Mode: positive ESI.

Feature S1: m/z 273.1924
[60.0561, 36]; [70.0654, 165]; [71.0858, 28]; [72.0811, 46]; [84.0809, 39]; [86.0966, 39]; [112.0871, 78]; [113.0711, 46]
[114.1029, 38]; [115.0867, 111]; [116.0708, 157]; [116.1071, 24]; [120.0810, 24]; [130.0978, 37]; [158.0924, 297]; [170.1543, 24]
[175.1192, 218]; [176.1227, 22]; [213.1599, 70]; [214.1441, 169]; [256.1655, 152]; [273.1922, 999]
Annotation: [M+H]+, C12H24N4O3, CCCCCC(=O)NC(CCCN=C(N)N)C(=O)O, Arg-C6:0 [level 2]. Retention time: 129 s.
Peak assignments: 273.1922 = precursor | 256.1655 = C12H22N3O3+ loss of NH3 | 214.1441 = C11H20NO3+ (*CCCC(NC(=O)CCCCC)C(=O)O) | 213.1599 = C11H21N2O2+ loss of CH4N2O | 175.1192 = C6H15N4O2+ (*NC(CCCN=C(N)N)C(=O)O) | 170.1543 = C10H20NO+ | 158.0924 = C6H12N3O2+ (*C(CCCN=C(N)N)C(=O)O) | 130.0978 = C5H12N3O+ | 116.1071 = C6H14NO+ (*NC(=O)CCCCC) | 116.0708 = C5H10NO2+ | 115.0867 = C5H11N2O+ | 114.1029 = C5H12N3+ | 113.0711 = C5H9N2O+ | 112.0871 = C5H10N3+ | 72.0811 = C4H10N+ | 71.0858 = C5H11+ (*CCCCC) | 70.0654 = C4H8N+

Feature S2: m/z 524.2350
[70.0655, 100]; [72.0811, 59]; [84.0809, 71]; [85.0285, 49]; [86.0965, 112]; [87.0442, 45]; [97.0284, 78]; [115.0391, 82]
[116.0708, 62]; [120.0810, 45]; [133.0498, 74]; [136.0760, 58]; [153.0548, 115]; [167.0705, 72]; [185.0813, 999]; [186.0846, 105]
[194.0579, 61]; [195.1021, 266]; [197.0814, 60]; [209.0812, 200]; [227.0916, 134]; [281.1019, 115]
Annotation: Ion C22H38NO13+, likely [M+NH4]+ of C22H34O13; structure open. Likely class: Organooxygen compounds. Retention time: 133 s.
Peak assignments: 281.1019 = C14H17O6+ | 227.0916 = C11H15O5+ | 209.0812 = C11H13O4+ | 197.0814 = C10H13O4+ | 195.1021 = C11H15O3+ | 185.0813 = C9H13O4+ | 167.0705 = C9H11O3+ | 153.0548 = C8H9O3+ | 133.0498 = C5H9O4+ | 115.0391 = C5H7O3+ | 97.0284 = C5H5O2+ | 87.0442 = C4H7O2+ | 85.0285 = C4H5O2+

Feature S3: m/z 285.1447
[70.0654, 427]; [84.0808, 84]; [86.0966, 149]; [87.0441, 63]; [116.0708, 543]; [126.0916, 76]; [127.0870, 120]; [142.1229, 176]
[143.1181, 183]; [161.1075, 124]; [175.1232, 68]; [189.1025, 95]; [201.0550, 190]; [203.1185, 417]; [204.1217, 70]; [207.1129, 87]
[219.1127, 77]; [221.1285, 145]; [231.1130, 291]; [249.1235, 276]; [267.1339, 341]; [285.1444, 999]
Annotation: Ion formula probably C13H21N2O5+. Retention time: 94 s.
Peak assignments: 285.1444 = precursor | 267.1339 = C13H19N2O4+ loss of H2O | 249.1235 = C13H17N2O3+ loss of 2 H2O | 231.1130 = C13H15N2O2+ loss of 3 H2O | 221.1285 = C12H17N2O2+ loss of CH2O2 + H2O | 219.1127 = C12H15N2O2+ loss of CH6O3 | 207.1129 = C11H15N2O2+ loss of C2H6O3 | 203.1185 = C12H15N2O+ loss of CH6O4 | 189.1025 = C11H13N2O+ loss of C2H8O4 | 175.1232 = C11H15N2+ | 161.1075 = C10H13N2+ | 143.1181 = C7H15N2O+ | 142.1229 = C8H16NO+ | 127.0870 = C6H11N2O+ | 126.0916 = C7H12NO+ | 116.0708 = C5H10NO2+ | 87.0441 = C4H7O2+ | 86.0966 = C5H12N+ | 84.0808 = C5H10N+ | 70.0654 = C4H8N+

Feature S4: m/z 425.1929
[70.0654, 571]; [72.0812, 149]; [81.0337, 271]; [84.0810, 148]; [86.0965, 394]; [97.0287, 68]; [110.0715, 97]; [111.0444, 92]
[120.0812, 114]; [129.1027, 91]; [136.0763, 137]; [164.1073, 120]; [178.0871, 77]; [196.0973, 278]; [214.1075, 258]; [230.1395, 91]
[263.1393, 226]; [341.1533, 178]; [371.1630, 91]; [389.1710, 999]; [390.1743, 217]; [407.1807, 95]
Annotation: Ion C20H29N2O8+, likely [M+H]+ of C20H28N2O8; structure open. Retention time: 73 s.
Possible structures for C20H28N2O8 [M+H]+ (probability): O=C(O)C(Cc1ccccc1)NC(=O)C1CCCN1CC(=O)C(O)C(O)C(O)CO (in silico): 10% | O=C(O)C(Cc1ccccc1)NC(=O)C1CCCN1CC1(O)OC(CO)C(O)C1O (in silico): 9% | something else: 81%
Peak assignments: 407.1807 = C20H27N2O7+ loss of H2O | 389.1710 = C20H25N2O6+ loss of 2 H2O | 263.1393 = C14H19N2O3+ | 230.1395 = C11H20NO4+ | 214.1075 = C10H16NO4+ | 196.0973 = C10H14NO3+ | 178.0871 = C10H12NO2+ | 164.1073 = C10H14NO+ | 136.0763 = C8H10NO+ | 129.1027 = C6H13N2O+ | 120.0812 = C8H10N+ | 111.0444 = C6H7O2+ | 97.0287 = C5H5O2+ | 86.0965 = C5H12N+ | 84.0810 = C5H10N+ | 81.0337 = C5H5O+ | 72.0812 = C4H10N+ | 70.0654 = C4H8N+

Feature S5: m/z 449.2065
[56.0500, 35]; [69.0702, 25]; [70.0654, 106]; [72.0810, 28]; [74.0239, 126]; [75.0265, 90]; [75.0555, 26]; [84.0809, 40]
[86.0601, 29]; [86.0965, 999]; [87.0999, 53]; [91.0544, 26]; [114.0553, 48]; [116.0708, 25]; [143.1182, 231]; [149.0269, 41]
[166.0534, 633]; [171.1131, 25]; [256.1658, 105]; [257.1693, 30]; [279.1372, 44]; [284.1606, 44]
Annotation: Ion C18H33N4O7S+, likely [M+H]+ of C18H32N4O7S; structure open. Retention time: 115 s.
Possible structures for C18H32N4O7S [M+H]+ (probability): CC(=O)NC(C)C(=O)NCC(=O)NC(CC(C)C)C(=O)NC(CCS(C)=O)C(=O)O (in silico): 6% | CCC(C)C(NC(=O)CNC(=O)C(C)NC(C)=O)C(=O)NC(CCS(C)=O)C(=O)O (in silico): 4% | something else: 90%
Peak assignments: 284.1606 = C13H22N3O4+ | 279.1372 = C11H23N2O4S+ | 256.1658 = C12H22N3O3+ | 166.0534 = C5H12NO3S+ | 149.0269 = C5H9O3S+ | 143.1182 = C7H15N2O+ | 114.0553 = C5H8NO2+ | 86.0965 = C5H12N+ | 75.0265 = C3H7S+ | 74.0239 = C2H4NO2+ | 70.0654 = C4H8N+

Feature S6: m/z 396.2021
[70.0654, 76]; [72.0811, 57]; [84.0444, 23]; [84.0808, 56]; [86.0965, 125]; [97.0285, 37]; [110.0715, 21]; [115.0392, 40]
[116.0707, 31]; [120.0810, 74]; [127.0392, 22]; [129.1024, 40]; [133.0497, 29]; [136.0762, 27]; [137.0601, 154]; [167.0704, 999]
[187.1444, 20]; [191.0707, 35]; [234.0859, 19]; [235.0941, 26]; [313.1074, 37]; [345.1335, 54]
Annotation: Ion C20H30NO7+, likely [M+NH4]+ of C20H26O7; structure open. Retention time: 128 s.
Peak assignments: 167.0704 = C9H11O3+ | 137.0601 = C8H9O2+ | 115.0392 = C5H7O3+

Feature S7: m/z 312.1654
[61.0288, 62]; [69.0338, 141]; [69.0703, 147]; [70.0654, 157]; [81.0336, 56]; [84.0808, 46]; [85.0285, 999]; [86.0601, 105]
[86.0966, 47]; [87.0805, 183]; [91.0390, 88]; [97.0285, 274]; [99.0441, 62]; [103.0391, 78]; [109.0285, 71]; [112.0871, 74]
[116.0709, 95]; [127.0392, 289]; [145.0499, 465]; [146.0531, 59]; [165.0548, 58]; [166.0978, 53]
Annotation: Ion C12H26NO8+, likely [M+NH4]+ of C12H22O8; structure open. Retention time: 99 s.
Peak assignments: 165.0548 = C9H9O3+ | 145.0499 = C6H9O4+ | 127.0392 = C6H7O3+ | 109.0285 = C6H5O2+ | 103.0391 = C4H7O3+ | 99.0441 = C5H7O2+ | 97.0285 = C5H5O2+ | 91.0390 = C3H7O3+ | 87.0805 = C5H11O+ | 85.0285 = C4H5O2+ | 81.0336 = C5H5O+ | 69.0703 = C5H9+ | 69.0338 = C4H5O+ | 61.0288 = C2H5O2+

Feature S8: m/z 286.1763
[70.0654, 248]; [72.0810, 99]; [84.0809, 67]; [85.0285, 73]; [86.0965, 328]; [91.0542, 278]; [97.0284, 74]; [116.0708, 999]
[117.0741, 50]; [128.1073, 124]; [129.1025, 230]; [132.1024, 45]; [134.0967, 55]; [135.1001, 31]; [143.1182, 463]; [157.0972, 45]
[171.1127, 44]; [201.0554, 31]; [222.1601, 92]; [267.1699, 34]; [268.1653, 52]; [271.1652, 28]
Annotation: Ion C13H24N3O4+, likely [M+H]+ of C13H23N3O4; structure open. Retention time: 123 s.
Possible structures for C13H23N3O4 [M+H]+ (probability): Gly-Ile-Pro, CCC(C)C(NC(=O)CN)C(=O)N1CCCC1C(=O)O: 50% | Gly-Leu-Pro, CC(C)CC(NC(=O)CN)C(=O)N1CCCC1C(=O)O: 7% | something else: 43%
Peak assignments: 268.1653 = C13H22N3O3+ loss of H2O | 222.1601 = C12H20N3O+ loss of CH2O2 + H2O | 171.1127 = C8H15N2O2+ | 157.0972 = C7H13N2O2+ | 143.1182 = C7H15N2O+ | 134.0967 = C9H12N+ | 132.1024 = C6H14NO2+ | 129.1025 = C6H13N2O+ | 128.1073 = C7H14NO+ | 116.0708 = C5H10NO2+ | 97.0284 = C5H5O2+ | 91.0542 = C7H7+ | 86.0965 = C5H12N+ | 85.0285 = C4H5O2+ | 84.0809 = C5H10N+ | 72.0810 = C4H10N+ | 70.0654 = C4H8N+

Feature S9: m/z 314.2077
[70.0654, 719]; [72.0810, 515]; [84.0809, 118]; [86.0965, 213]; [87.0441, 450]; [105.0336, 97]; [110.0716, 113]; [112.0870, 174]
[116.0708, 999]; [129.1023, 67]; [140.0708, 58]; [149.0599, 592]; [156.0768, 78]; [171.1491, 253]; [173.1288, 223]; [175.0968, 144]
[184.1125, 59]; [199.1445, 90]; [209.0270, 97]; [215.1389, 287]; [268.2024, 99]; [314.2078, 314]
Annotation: Ion C15H28N3O4+, likely [M+H]+ of C15H27N3O4; structure open. Retention time: 71 s.
Possible structures for C15H27N3O4 [M+H]+ (probability): Val-Val-Pro, CC(C)C(N)C(=O)NC(C(=O)N1CCCC1C(=O)O)C(C)C: 16% | something else: 84%
Peak assignments: 314.2078 = precursor | 268.2024 = C14H26N3O2+ loss of CH2O2 | 215.1389 = C10H19N2O3+ loss of C5H9NO | 199.1445 = C10H19N2O2+ | 184.1125 = C13H14N+ | 175.0968 = C8H15O4+ | 173.1288 = C8H17N2O2+ | 171.1491 = C9H19N2O+ | 156.0768 = C6H10N3O2+ | 149.0599 = C9H9O2+ | 140.0708 = C7H10NO2+ | 129.1023 = C6H13N2O+ | 116.0708 = C5H10NO2+ | 112.0870 = C5H10N3+ | 110.0716 = C5H8N3+ | 105.0336 = C7H5O+ | 87.0441 = C4H7O2+ | 86.0965 = C5H12N+ | 84.0809 = C5H10N+ | 72.0810 = C4H10N+ | 70.0654 = C4H8N+

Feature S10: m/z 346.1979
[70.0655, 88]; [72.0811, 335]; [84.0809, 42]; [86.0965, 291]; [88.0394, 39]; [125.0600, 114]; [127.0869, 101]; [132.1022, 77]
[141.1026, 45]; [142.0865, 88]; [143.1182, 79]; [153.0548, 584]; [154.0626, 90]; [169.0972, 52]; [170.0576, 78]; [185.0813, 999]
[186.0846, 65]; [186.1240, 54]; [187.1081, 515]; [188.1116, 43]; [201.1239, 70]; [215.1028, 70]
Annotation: Ion C15H28N3O6+, likely [M+H]+ of C15H27N3O6; structure open. Retention time: 130 s.
Peak assignments: 215.1028 = C9H15N2O4+ | 201.1239 = C9H17N2O3+ | 187.1081 = C8H15N2O3+ | 186.1240 = C8H16N3O2+ | 185.0813 = C9H13O4+ | 169.0972 = C8H13N2O2+ | 153.0548 = C8H9O3+ | 143.1182 = C7H15N2O+ | 142.0865 = C7H12NO2+ | 141.1026 = C7H13N2O+ | 132.1022 = C6H14NO2+ | 127.0869 = C6H11N2O+ | 125.0600 = C7H9O2+ | 86.0965 = C5H12N+ | 84.0809 = C5H10N+ | 72.0811 = C4H10N+ | 70.0655 = C4H8N+

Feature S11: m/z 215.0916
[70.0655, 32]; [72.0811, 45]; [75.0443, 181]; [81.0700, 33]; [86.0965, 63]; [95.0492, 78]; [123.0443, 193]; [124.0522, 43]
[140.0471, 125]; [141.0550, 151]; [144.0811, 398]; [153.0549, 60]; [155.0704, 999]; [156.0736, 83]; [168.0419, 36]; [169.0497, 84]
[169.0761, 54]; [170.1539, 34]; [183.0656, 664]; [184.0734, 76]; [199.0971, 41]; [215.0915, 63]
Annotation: Ion C10H15O5+, likely [M+H]+ of C10H14O5; structure open. Retention time: 119 s.
Peak assignments: 215.0915 = precursor | 183.0656 = C9H11O4+ loss of CH4O | 169.0497 = C8H9O4+ loss of C2H6O | 155.0704 = C8H11O3+ loss of C2H4O2 | 153.0549 = C8H9O3+ loss of C2H6O2 | 141.0550 = C7H9O3+ loss of C3H6O2 | 140.0471 = C7H8O3+• | 123.0443 = C7H7O2+ loss of C3H8O3 | 95.0492 = C6H7O+ | 75.0443 = C3H7O2+

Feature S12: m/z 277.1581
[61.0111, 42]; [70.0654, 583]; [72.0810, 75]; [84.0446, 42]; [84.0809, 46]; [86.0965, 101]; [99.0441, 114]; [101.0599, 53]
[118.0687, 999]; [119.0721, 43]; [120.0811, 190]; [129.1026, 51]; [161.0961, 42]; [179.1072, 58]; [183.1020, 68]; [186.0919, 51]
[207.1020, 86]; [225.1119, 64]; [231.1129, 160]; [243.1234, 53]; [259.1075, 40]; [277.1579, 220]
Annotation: Ion C12H25N2O3S+, likely [M+H]+ of C12H24N2O3S; structure open. Retention time: 129 s.
Peak assignments: 277.1579 = precursor | 183.1020 = C10H15O3+ loss of C2H10N2S | 179.1072 = C11H15O2+ loss of CH10N2OS | 161.0961 = C11H13O+ | 129.1026 = C6H13N2O+ | 120.0811 = C8H10N+ | 118.0687 = C5H12NS+ | 101.0599 = C5H9O2+ | 99.0441 = C5H7O2+ | 86.0965 = C5H12N+ | 84.0809 = C5H10N+ | 84.0446 = C4H6NO+ | 72.0810 = C4H10N+ | 70.0654 = C4H8N+ | 61.0111 = C2H5S+

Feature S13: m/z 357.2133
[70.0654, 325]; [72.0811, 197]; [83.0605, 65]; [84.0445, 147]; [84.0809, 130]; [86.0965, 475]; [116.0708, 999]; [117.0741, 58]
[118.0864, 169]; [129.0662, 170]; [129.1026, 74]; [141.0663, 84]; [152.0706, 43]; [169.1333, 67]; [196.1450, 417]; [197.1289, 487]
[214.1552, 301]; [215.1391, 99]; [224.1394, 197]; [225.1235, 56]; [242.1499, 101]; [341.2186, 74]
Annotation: Ion C16H29N4O5+, likely [M+H]+ of C16H28N4O5; structure open. Retention time: 106 s.
Possible structures for C16H28N4O5 [M+H]+ (probability): Gln-Leu-Pro, CC(C)CC(NC(=O)C(N)CCC(N)=O)C(=O)N1CCCC1C(=O)O: 46% | Gln-Ile-Pro, CCC(C)C(NC(=O)C(N)CCC(N)=O)C(=O)N1CCCC1C(=O)O: 12% | something else: 42%
Peak assignments: 242.1499 = C11H20N3O3+ | 225.1235 = C11H17N2O3+ | 224.1394 = C11H18N3O2+ | 215.1391 = C10H19N2O3+ | 214.1552 = C10H20N3O2+ | 197.1289 = C10H17N2O2+ | 196.1450 = C10H18N3O+ | 169.1333 = C9H17N2O+ | 152.0706 = C8H10NO2+ | 141.0663 = C6H9N2O2+ | 129.1026 = C6H13N2O+ | 129.0662 = C5H9N2O2+ | 118.0864 = C5H12NO2+ | 116.0708 = C5H10NO2+ | 86.0965 = C5H12N+ | 84.0809 = C5H10N+ | 84.0445 = C4H6NO+ | 83.0605 = C4H7N2+ | 72.0811 = C4H10N+ | 70.0654 = C4H8N+

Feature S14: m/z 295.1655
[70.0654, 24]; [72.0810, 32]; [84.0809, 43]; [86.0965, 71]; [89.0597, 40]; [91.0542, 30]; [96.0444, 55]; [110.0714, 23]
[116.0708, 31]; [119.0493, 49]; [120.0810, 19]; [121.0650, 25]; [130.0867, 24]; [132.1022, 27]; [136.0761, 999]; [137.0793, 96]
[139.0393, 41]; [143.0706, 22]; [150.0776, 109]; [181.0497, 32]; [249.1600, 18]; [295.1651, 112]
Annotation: Tentative: H-Tyr-Leu-OH (C15H22N2O4, [M+H]+), CC(C)CC(NC(=O)C(N)Cc1ccc(O)cc1)C(=O)O, or a close isomer. The isomer H-Tyr-Ile-OH (CCC(C)C(NC(=O)C(N)Cc1ccc(O)cc1)C(=O)O) fits about as well. Retention time: 122 s.
Peak assignments: 295.1651 = precursor | 249.1600 = C14H21N2O2+ loss of CH2O2 | 136.0761 = C8H10NO+ | 132.1022 = C6H14NO2+ | 130.0867 = C6H12NO2+ | 121.0650 = C8H9O+ | 120.0810 = C8H10N+ | 119.0493 = C8H7O+ | 91.0542 = C7H7+ | 86.0965 = C5H12N+ | 84.0809 = C5H10N+ | 72.0810 = C4H10N+ | 70.0654 = C4H8N+

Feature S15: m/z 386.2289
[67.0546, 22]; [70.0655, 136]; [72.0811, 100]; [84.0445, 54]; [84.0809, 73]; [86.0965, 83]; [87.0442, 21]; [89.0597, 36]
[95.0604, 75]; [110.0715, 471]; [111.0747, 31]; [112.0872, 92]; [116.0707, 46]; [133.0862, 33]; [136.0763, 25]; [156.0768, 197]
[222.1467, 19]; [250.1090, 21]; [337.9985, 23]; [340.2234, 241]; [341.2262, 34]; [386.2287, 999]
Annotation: Ion formula probably C18H32N3O6+. Likely class: Carboxylic acids and derivatives. Retention time: 111 s.
Peak assignments: 386.2287 = precursor | 340.2234 = C17H30N3O4+ loss of CH2O2 | 156.0768 = C6H10N3O2+ | 136.0763 = C8H10NO+ | 133.0862 = C6H13O3+ | 116.0707 = C5H10NO2+ | 112.0872 = C5H10N3+ | 110.0715 = C5H8N3+ | 95.0604 = C5H7N2+ | 89.0597 = C4H9O2+ | 87.0442 = C4H7O2+ | 86.0965 = C5H12N+ | 84.0809 = C5H10N+ | 84.0445 = C4H6NO+ | 72.0811 = C4H10N+ | 70.0655 = C4H8N+ | 67.0546 = C5H7+

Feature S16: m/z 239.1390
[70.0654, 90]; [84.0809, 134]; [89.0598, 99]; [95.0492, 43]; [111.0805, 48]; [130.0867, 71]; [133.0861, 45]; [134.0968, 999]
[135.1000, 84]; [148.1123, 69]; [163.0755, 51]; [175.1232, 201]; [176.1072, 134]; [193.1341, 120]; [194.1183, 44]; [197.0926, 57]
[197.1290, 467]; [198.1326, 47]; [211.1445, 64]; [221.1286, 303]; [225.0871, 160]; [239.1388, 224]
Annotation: Ion C12H19N2O3+, likely [M+H]+ of C12H18N2O3; structure open. Retention time: 137 s.
Possible structures for C12H18N2O3 [M+H]+ (probability): CC(=O)NC(CCCCn1cccc1)C(=O)O (in silico): 13% | CC(=O)c1cccn1CCCCC(N)C(=O)O (in silico): 6% | something else: 81%
Peak assignments: 239.1388 = precursor | 221.1286 = C12H17N2O2+ loss of H2O | 211.1445 = C11H19N2O2+ loss of CO | 197.1290 = C10H17N2O2+ loss of C2H2O | 197.0926 = C9H13N2O3+ loss of C3H6 | 194.1183 = C11H16NO2+ loss of CH3NO | 193.1341 = C11H17N2O+ loss of CH2O2 | 176.1072 = C11H14NO+ loss of CH5NO2 | 175.1232 = C11H15N2+ loss of CH2O2 + H2O | 163.0755 = C10H11O2+ loss of C2H8N2O | 148.1123 = C10H14N+ loss of C2H5NO3 | 134.0968 = C9H12N+ | 130.0867 = C6H12NO2+ | 111.0805 = C7H11O+ | 95.0492 = C6H7O+ | 84.0809 = C5H10N+ | 70.0654 = C4H8N+

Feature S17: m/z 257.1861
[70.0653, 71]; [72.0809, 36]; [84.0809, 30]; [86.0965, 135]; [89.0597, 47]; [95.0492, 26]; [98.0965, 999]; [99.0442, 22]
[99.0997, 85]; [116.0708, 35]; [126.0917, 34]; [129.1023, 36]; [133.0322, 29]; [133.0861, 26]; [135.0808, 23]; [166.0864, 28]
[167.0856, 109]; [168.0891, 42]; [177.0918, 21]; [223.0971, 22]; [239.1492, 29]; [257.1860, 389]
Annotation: Ion C13H25N2O3+, likely [M+H]+ of C13H24N2O3; structure open. Likely class: Carboxylic acids and derivatives. Retention time: 115 s.
Peak assignments: 257.1860 = precursor | 98.0965 = C6H12N+ | 86.0965 = C5H12N+ | 70.0653 = C4H8N+

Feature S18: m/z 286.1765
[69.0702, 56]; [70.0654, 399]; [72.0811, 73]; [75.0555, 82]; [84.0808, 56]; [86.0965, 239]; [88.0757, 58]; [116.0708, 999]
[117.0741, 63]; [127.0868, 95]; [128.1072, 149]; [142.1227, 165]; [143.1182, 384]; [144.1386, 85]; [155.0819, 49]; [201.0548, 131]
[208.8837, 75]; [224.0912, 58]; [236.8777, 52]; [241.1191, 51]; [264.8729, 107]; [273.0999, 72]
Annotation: Ion C13H24N3O4+, likely [M+H]+ of C13H23N3O4; structure open. Retention time: 99 s.
Possible structures for C13H23N3O4 [M+H]+ (probability): Gly-Ile-Pro, CCC(C)C(NC(=O)CN)C(=O)N1CCCC1C(=O)O: 46% | Gly-Leu-Pro, CC(C)CC(NC(=O)CN)C(=O)N1CCCC1C(=O)O: 4% | something else: 50%
Peak assignments: 241.1191 = C11H17N2O4+ loss of C2H7N | 155.0819 = C7H11N2O2+ | 144.1386 = C8H18NO+ | 143.1182 = C7H15N2O+ | 142.1227 = C8H16NO+ | 128.1072 = C7H14NO+ | 127.0868 = C6H11N2O+ | 116.0708 = C5H10NO2+ | 88.0757 = C4H10NO+ | 86.0965 = C5H12N+ | 84.0808 = C5H10N+ | 75.0555 = C2H7N2O+ | 72.0811 = C4H10N+ | 70.0654 = C4H8N+ | 69.0702 = C5H9+

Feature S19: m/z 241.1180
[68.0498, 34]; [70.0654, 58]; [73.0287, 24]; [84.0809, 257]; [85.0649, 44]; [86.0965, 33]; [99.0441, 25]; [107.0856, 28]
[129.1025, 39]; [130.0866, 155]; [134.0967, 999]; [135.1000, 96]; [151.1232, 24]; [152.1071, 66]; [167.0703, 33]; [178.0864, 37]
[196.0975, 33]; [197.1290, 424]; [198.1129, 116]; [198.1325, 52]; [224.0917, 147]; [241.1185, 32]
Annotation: Ion C11H17N2O4+, likely [M+H]+ of C11H16N2O4; structure open. Retention time: 107 s.
Possible structures for C11H16N2O4 [M+H]+ (probability): NC(CCCCn1cccc1C(=O)O)C(=O)O (in silico): 12% | something else: 88%
Peak assignments: 241.1185 = precursor | 224.0917 = C11H14NO4+ loss of NH3 | 198.1129 = C10H16NO3+ loss of HNCO | 197.1290 = C10H17N2O2+ loss of CO2 | 152.1071 = C9H14NO+ loss of C2H3NO3 | 134.0967 = C9H12N+ | 130.0866 = C6H12NO2+ | 85.0649 = C5H9O+ | 84.0809 = C5H10N+ | 70.0654 = C4H8N+

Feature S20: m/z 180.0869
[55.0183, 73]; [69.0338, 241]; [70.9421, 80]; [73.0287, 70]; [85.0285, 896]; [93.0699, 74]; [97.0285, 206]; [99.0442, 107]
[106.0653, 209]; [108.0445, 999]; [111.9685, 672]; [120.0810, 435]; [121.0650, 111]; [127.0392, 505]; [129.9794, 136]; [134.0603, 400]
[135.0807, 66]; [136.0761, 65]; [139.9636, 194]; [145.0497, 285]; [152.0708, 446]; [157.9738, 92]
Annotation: Ion formula C6H14NO5+; adduct and structure open. Retention time: 90 s.
Peak assignments: 145.0497 = C6H9O4+ loss of H2O + NH3 | 127.0392 = C6H7O3+ loss of 2 H2O + NH3 | 99.0442 = C5H7O2+ loss of CH7NO3 | 97.0285 = C5H5O2+ loss of CH9NO3 | 85.0285 = C4H5O2+ loss of C2H9NO3 | 73.0287 = C3H5O2+ | 69.0338 = C4H5O+ | 55.0183 = C3H3O+

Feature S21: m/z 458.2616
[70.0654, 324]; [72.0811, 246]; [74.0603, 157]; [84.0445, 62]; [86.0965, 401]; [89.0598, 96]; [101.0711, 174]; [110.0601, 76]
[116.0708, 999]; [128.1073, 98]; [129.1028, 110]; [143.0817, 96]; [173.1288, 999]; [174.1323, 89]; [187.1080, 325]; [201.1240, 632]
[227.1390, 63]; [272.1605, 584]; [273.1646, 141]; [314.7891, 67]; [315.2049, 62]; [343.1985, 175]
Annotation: Ion C20H36N5O7+, likely [M+H]+ of C20H35N5O7; structure open. Likely class: Polypeptides. Retention time: 79 s.
Peak assignments: 343.1985 = C15H27N4O5+ | 272.1605 = C12H22N3O4+ | 227.1390 = C11H19N2O3+ | 201.1240 = C9H17N2O3+ | 187.1080 = C8H15N2O3+ | 173.1288 = C8H17N2O2+ | 143.0817 = C6H11N2O2+ | 129.1028 = C6H13N2O+ | 128.1073 = C7H14NO+ | 116.0708 = C5H10NO2+ | 110.0601 = C6H8NO+ | 101.0711 = C4H9N2O+ | 89.0598 = C4H9O2+ | 86.0965 = C5H12N+ | 84.0445 = C4H6NO+ | 74.0603 = C3H8NO+ | 72.0811 = C4H10N+ | 70.0654 = C4H8N+

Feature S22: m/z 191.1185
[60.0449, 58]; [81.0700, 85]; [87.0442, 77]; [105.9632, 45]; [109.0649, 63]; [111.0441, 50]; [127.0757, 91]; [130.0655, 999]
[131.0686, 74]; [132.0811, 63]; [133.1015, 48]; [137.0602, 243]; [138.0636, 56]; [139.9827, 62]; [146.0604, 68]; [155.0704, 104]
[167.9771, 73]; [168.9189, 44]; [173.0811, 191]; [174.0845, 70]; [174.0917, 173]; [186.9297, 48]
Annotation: Ion formula C11H15N2O+; adduct and structure open. Retention time: 80 s.
Peak assignments: 174.0917 = C11H12NO+ loss of NH3 | 146.0604 = C9H8NO+ loss of C2H7N | 133.1015 = C10H13+ loss of CH2N2O | 132.0811 = C9H10N+ loss of C2H5NO | 130.0655 = C9H8N+ loss of C2H7NO | 109.0649 = C7H9O+ loss of C4H6N2 | 81.0700 = C6H9+ | 60.0449 = C2H6NO+

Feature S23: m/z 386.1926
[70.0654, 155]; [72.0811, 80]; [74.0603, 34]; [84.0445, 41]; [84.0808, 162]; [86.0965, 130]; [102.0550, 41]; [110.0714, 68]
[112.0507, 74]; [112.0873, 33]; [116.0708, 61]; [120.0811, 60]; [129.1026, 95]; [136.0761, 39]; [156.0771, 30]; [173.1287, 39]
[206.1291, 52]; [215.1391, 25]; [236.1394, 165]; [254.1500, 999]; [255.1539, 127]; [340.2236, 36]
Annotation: Ion C17H28N3O7+, likely [M+H]+ of C17H27N3O7; structure open. Retention time: 119 s.
Peak assignments: 254.1500 = C12H20N3O3+ | 236.1394 = C12H18N3O2+ | 206.1291 = C11H16N3O+ | 129.1026 = C6H13N2O+ | 120.0811 = C8H10N+ | 116.0708 = C5H10NO2+ | 112.0507 = C4H6N3O+ | 110.0714 = C5H8N3+ | 102.0550 = C4H8NO2+ | 86.0965 = C5H12N+ | 84.0808 = C5H10N+ | 84.0445 = C4H6NO+ | 72.0811 = C4H10N+ | 70.0654 = C4H8N+

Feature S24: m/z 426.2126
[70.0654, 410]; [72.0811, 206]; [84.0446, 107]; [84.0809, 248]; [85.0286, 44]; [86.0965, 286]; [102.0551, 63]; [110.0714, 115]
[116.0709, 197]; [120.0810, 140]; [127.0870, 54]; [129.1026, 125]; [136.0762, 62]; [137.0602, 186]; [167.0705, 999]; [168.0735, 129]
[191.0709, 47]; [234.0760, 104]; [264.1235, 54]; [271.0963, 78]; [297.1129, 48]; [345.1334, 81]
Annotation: Ion formula C21H32NO8+; adduct and structure open. Retention time: 129 s.
Peak assignments: 345.1334 = C19H21O6+ loss of C2H11NO2 | 297.1129 = C18H17O4+ | 264.1235 = C14H18NO4+ | 234.0760 = C12H12NO4+ | 191.0709 = C11H11O3+ | 167.0705 = C9H11O3+ | 137.0602 = C8H9O2+ | 85.0286 = C4H5O2+

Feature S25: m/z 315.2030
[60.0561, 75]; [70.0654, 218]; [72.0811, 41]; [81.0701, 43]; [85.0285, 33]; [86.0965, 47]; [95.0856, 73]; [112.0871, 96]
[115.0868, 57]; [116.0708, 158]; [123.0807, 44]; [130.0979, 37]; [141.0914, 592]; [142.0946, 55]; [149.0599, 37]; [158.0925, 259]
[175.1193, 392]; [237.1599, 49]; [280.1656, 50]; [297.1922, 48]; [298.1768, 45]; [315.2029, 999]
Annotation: Level 3: related to the [M+H]+ ion of a known compound, CCCC=CC(=O)NC(CCCNC(=N)N)C(=O)O, with +C2H4O (+44.0262 Da). Likely C14H26N4O4, observed as [M+H]+. Treat the relationship as a lead only. Retention time: 138 s.
Peak assignments: 315.2029 = precursor | 298.1768 = C14H24N3O4+ loss of NH3 | 297.1922 = C14H25N4O3+ loss of H2O | 237.1599 = C13H21N2O2+ loss of CH6N2O2 | 175.1193 = C6H15N4O2+ | 158.0925 = C6H12N3O2+ | 141.0914 = C8H13O2+ | 130.0979 = C5H12N3O+ | 123.0807 = C8H11O+ | 116.0708 = C5H10NO2+ | 115.0868 = C5H11N2O+ | 112.0871 = C5H10N3+ | 86.0965 = C5H12N+ | 72.0811 = C4H10N+ | 70.0654 = C4H8N+

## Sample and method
Organism or sample type: Homo sapiens
Mass spectrometer: Q Exactive
Study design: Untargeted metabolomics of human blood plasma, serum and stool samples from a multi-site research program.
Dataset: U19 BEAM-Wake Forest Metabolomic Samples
